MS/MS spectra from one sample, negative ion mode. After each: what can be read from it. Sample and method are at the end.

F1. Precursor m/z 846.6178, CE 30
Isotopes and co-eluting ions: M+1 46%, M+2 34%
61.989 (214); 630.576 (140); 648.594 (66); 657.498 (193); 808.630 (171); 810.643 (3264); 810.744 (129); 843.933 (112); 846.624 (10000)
Lipid HexCer 41:2;O3 (C47H89NO9, [M+Cl]-); chains and positions are not fixed. This ion alone may not settle the call. RT 1.8 min.
Peak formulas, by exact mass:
- m/z 846.624 C47H89ClNO9- (precursor)
- m/z 810.643 C47H88NO9-
- m/z 657.498 C37H69O9-

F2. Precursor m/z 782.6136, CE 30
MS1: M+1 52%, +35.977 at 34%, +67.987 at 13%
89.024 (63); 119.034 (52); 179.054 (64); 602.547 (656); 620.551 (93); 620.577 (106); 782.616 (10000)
Lipid HexCer 39:2;O3 (C45H85NO9, [M-H]-); chains and positions are not fixed. RT 1.8 min.
Peak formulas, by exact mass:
- m/z 782.616 C45H84NO9- (precursor)
- m/z 620.577 C43H74NO-
- m/z 620.551 C35H74NO7-
- m/z 602.547 C39H72NO3-
- m/z 179.054 C6H11O6-
- m/z 119.034 C4H7O4-
- m/z 89.024 C3H5O3-

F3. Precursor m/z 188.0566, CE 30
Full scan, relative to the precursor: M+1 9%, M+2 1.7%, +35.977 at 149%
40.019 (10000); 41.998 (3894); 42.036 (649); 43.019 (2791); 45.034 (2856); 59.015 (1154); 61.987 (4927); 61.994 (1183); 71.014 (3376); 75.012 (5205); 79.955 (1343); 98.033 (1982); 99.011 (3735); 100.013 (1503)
Composition C7H10NO5-; not identified further. RT 1.8 min.
Peak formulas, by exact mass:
- m/z 99.011 C4H3O3-
- m/z 71.014 C3H3O2-
- m/z 59.015 C2H3O2-
- m/z 45.034 C2H5O-
- m/z 43.019 C2H3O-
- m/z 42.036 C2H4N-
- m/z 41.998 CNO-
- m/z 40.019 C2H2N-

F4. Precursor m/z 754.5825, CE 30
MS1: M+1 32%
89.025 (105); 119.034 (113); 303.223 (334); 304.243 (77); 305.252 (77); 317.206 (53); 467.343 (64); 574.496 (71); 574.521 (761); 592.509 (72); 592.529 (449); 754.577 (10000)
Likely formula C43H81NO9 ([M-H]-, ion C43H80NO9-). Class: Sphingolipids. RT 1.8 min.
Peak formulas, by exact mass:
- m/z 754.577 C43H80NO9- (precursor)
- m/z 592.529 C37H70NO4-
- m/z 574.521 C37H68NO3-
- m/z 574.496 C40H64NO-
- m/z 119.034 C4H7O4-
- m/z 89.025 C3H5O3-

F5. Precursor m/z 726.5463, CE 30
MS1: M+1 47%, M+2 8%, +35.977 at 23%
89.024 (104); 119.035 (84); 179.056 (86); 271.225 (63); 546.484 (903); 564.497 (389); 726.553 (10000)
Likely formula C41H77NO9 ([M-H]-, ion C41H76NO9-). Class: Sphingolipids. RT 1.9 min.
Peak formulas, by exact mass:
- m/z 726.553 C41H76NO9- (precursor)
- m/z 564.497 C35H66NO4-
- m/z 546.484 C35H64NO3-
- m/z 271.225 C16H31O3-
- m/z 179.056 C6H11O6-
- m/z 119.035 C4H7O4-
- m/z 89.024 C3H5O3-

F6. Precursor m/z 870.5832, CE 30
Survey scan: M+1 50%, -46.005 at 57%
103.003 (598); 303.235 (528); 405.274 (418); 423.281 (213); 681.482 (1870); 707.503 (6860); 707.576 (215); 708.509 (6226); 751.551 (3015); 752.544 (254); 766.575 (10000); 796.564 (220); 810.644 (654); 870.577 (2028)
Composition C47H85NO11P-; not identified further. This ion alone may not settle the call. RT 1.9 min.
Peak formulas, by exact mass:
- m/z 870.577 C47H85NO11P- (precursor)
- m/z 751.551 C40H80O10P-
- m/z 681.482 C39H70O7P-
- m/z 303.235 C20H31O2-
- m/z 103.003 C3H3O4-

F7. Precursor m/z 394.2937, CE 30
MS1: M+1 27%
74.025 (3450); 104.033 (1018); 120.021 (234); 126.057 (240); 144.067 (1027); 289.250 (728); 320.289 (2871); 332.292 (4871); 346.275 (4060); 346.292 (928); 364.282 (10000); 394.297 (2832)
Level 3: related to FA 18:1 amide of serine, with +C2H2 (+26.0157 Da). (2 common, 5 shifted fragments) So [M-H]- of C23H41NO4. Probably C2H2 more (two carbons and a double bond); the site is not known. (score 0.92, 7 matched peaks). RT 1.9 min.
Peak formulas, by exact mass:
- m/z 394.297 C23H40NO4- (precursor)
- m/z 364.282 C22H38NO3-
- m/z 346.275 C22H36NO2-
- m/z 104.033 C3H6NO3-
- m/z 74.025 C2H4NO2-

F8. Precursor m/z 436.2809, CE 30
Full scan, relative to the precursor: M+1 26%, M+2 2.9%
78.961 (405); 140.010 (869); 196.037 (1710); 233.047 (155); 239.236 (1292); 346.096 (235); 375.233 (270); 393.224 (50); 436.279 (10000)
Composition C21H43NO6P-; not identified further. Class: Glycerophospholipids. RT 1.9 min.
Peak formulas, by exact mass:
- m/z 436.279 C21H43NO6P- (precursor)
- m/z 375.233 C19H36O5P-
- m/z 239.236 C16H31O-
- m/z 196.037 C5H11NO5P-
- m/z 140.010 C2H7NO4P-
- m/z 78.961 O3P-

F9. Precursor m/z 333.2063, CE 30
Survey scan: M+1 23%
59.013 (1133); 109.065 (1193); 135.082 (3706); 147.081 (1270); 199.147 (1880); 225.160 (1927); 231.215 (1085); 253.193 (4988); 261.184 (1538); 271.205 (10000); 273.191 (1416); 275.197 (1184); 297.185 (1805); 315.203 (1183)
Composition C20H29O4-; not identified further. RT 1.9 min.
Peak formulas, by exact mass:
- m/z 297.185 C20H25O2-
- m/z 271.205 C19H27O-
- m/z 261.184 C17H25O2-
- m/z 253.193 C19H25-
- m/z 199.147 C15H19-
- m/z 147.081 C10H11O-
- m/z 135.082 C9H11O-
- m/z 109.065 C7H9O-
- m/z 59.013 C2H3O2-

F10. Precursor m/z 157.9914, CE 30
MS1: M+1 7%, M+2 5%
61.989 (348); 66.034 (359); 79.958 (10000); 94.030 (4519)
Composition C5H4NO3S-; not identified further. RT 2.0 min.
Peak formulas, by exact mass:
- m/z 94.030 C5H4NO-

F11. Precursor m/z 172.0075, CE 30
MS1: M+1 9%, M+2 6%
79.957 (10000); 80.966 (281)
Composition C6H6NO3S-; not identified further. RT 2.0 min.

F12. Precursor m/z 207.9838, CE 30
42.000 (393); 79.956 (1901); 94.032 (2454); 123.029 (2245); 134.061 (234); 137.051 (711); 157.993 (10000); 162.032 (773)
Likely formula C6H7NO3S ([M+Cl]-, ion C6H7ClNO3S-). This ion alone may not settle the call. RT 2.0 min.
Peak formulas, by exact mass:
- m/z 157.993 C5H4NO3S-

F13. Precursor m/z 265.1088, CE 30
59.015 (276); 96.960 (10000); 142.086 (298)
Likely formula C11H22O5S ([M-H]-, ion C11H21O5S-). Class: Organic sulfuric acids and derivatives. RT 2.1 min.
Ranked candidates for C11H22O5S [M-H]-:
- 0.13 3-oxoundecyl hydrogen sulfate, CCCCCCCCC(=O)CCOS(=O)(=O)O
- 0.87 none of these
Peak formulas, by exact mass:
- m/z 96.960 HO4S-

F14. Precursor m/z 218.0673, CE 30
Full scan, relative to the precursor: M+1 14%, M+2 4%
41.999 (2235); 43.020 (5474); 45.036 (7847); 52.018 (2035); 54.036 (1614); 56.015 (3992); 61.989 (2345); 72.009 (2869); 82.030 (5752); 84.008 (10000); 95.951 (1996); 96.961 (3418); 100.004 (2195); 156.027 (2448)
Composition C8H12NO6-; not identified further. RT 2.2 min.
Peak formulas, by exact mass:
- m/z 100.004 C3H2NO3-
- m/z 84.008 C3H2NO2-
- m/z 82.030 C4H4NO-
- m/z 72.009 C2H2NO2-
- m/z 56.015 C2H2NO-
- m/z 54.036 C3H4N-
- m/z 52.018 C3H2N-
- m/z 45.036 C2H5O-
- m/z 43.020 C2H3O-
- m/z 41.999 CNO-

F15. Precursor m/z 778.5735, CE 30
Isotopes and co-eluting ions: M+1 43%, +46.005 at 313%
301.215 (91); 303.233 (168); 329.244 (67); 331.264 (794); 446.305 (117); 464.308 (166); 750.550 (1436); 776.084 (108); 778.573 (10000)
Likely formula C45H82NO7P ([M-H]-, ion C45H81NO7P-). Class: Glycerophospholipids. RT 2.2 min.
Peak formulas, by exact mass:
- m/z 778.573 C45H81NO7P- (precursor)
- m/z 750.550 C43H77NO7P-
- m/z 446.305 C23H45NO5P-
- m/z 331.264 C22H35O2-
- m/z 303.233 C20H31O2-
- m/z 301.215 C20H29O2-

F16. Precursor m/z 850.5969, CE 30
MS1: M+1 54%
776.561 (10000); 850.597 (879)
Lipid PC O-38:6 (C46H82NO7P, [M+CH3COO]-); chains and positions are not fixed. RT 2.3 min.

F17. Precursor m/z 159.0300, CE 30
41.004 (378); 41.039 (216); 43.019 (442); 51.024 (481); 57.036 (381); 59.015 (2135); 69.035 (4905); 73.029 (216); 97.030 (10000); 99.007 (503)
Likely formula C6H8O5 ([M-H]-, ion C6H7O5-). RT 2.3 min.
Ranked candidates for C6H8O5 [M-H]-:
- 0.10 2-(3-hydroxy-5-oxooxolan-2-yl)acetic acid, O=C(O)CC1OC(=O)CC1O
- 0.90 none of these
Peak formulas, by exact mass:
- m/z 99.007 C4H3O3-
- m/z 97.030 C5H5O2-
- m/z 69.035 C4H5O-
- m/z 59.015 C2H3O2-
- m/z 51.024 C4H3-
- m/z 43.019 C2H3O-

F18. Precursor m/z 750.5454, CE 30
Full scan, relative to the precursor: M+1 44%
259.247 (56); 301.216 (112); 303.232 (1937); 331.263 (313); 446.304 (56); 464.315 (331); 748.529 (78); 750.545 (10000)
Lipid PE O-38:5 (C43H78NO7P, [M-H]-); chains and positions are not fixed. RT 2.3 min.
Peak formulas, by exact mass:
- m/z 750.545 C43H77NO7P- (precursor)
- m/z 464.315 C23H47NO6P-
- m/z 331.263 C22H35O2-
- m/z 303.232 C20H31O2-
- m/z 301.216 C20H29O2-

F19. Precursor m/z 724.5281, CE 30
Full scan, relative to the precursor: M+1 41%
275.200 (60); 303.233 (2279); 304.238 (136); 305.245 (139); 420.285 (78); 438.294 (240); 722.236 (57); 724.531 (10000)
Likely formula C41H76NO7P ([M-H]-, ion C41H75NO7P-). RT 2.3 min.
Peak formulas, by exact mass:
- m/z 724.531 C41H75NO7P- (precursor)
- m/z 438.294 C21H45NO6P-
- m/z 305.245 C20H33O2-
- m/z 303.233 C20H31O2-

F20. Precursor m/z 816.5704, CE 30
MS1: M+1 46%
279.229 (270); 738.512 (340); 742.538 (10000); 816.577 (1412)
Lipid PC 34:2 (C42H80NO8P, [M+CH3COO]-); chains and positions are not fixed. RT 2.4 min.
Peak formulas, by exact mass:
- m/z 816.577 C44H83NO10P- (precursor)
- m/z 742.538 C41H77NO8P-

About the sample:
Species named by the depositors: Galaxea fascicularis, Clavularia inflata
Instrument: ABI Sciex 6600 TripleTOF
Study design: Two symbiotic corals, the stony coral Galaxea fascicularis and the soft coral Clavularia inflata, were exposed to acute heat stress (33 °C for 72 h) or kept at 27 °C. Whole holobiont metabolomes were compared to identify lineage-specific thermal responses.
Material: whole coral holobiont
Time: 72 h
Method: HILIC, negative mode
Treatment: control (27 °C)
This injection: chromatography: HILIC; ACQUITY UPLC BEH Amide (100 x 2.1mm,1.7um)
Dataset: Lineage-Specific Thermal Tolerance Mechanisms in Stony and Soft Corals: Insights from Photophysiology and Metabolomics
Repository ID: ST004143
